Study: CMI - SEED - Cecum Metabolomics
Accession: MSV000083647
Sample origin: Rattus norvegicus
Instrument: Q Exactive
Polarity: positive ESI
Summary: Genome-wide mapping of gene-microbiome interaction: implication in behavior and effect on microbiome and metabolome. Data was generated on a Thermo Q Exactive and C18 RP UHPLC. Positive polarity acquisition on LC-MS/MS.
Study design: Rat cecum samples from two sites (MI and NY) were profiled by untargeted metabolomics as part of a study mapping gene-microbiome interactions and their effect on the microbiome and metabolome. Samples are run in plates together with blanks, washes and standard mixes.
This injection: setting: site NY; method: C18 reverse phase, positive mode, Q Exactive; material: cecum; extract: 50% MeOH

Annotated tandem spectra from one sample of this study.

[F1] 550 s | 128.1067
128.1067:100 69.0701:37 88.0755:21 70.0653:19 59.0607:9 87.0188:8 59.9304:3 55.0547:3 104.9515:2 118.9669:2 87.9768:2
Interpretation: Composition C7H14NO+; not identified further.
Fragment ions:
m/z 55.0547 C4H7+ loss of C3H7NO
m/z 69.0701 C5H9+ loss of C2H5NO
m/z 70.0653 C4H8N+ loss of C3H6O
m/z 88.0755 C4H10NO+ loss of C3H4
m/z 128.1067 C7H14NO+ precursor
Possible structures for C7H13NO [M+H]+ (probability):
1-acetylpiperidine, CC(=O)N1CCCCC1 0.13
not listed 0.87

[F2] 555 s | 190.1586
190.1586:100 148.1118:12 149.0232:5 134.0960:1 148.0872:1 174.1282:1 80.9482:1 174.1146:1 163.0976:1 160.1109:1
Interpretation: Composition C13H20N+; not identified further.
Fragment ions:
m/z 134.0960 C9H12N+ loss of C4H8
m/z 148.1118 C10H14N+ loss of C3H6
m/z 174.1282 C12H16N+ loss of CH4
m/z 190.1586 C13H20N+ precursor
Possible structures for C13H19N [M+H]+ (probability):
3,3-dimethyl-6-propan-2-yl-1,2-dihydroindole, CC(C)c1ccc2c(c1)NCC2(C)C 0.04
2-methyl-8-propan-2-yl-1,2,3,4-tetrahydroquinoline, CC1CCc2cccc(C(C)C)c2N1 0.04
3,3-dimethyl-7-propan-2-yl-1,2-dihydroindole, CC(C)c1cccc2c1NCC2(C)C 0.04
not listed 0.88

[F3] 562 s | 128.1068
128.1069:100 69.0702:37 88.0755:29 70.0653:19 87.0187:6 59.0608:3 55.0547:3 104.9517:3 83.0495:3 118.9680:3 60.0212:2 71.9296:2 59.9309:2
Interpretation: Composition C7H14NO+; not identified further.
Fragment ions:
m/z 55.0547 C4H7+ loss of C3H7NO
m/z 69.0702 C5H9+ loss of C2H5NO
m/z 70.0653 C4H8N+ loss of C3H6O
m/z 83.0495 C5H7O+ loss of C2H7N
m/z 88.0755 C4H10NO+ loss of C3H4
m/z 128.1069 C7H14NO+ precursor
Possible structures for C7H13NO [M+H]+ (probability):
1-acetylpiperidine, CC(=O)N1CCCCC1 0.13
not listed 0.87

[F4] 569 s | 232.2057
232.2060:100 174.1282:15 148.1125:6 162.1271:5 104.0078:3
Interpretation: Composition C16H26N+; not identified further.
Fragment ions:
m/z 148.1125 C10H14N+ loss of C6H12
m/z 162.1271 C11H16N+ loss of C5H10
m/z 174.1282 C12H16N+ loss of C4H10
m/z 232.2060 C16H26N+ precursor

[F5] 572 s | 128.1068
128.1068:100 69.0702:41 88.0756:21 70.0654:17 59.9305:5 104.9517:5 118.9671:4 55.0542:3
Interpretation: Composition C7H14NO+; not identified further.
Fragment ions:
m/z 55.0542 C4H7+ loss of C3H7NO
m/z 69.0702 C5H9+ loss of C2H5NO
m/z 70.0654 C4H8N+ loss of C3H6O
m/z 88.0756 C4H10NO+ loss of C3H4
m/z 128.1068 C7H14NO+ precursor
Possible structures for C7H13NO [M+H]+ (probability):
1-acetylpiperidine, CC(=O)N1CCCCC1 0.13
not listed 0.87

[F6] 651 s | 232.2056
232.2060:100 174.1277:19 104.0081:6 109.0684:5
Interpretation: Composition C16H26N+; not identified further.
Fragment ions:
m/z 174.1277 C12H16N+ loss of C4H10
m/z 232.2060 C16H26N+ precursor
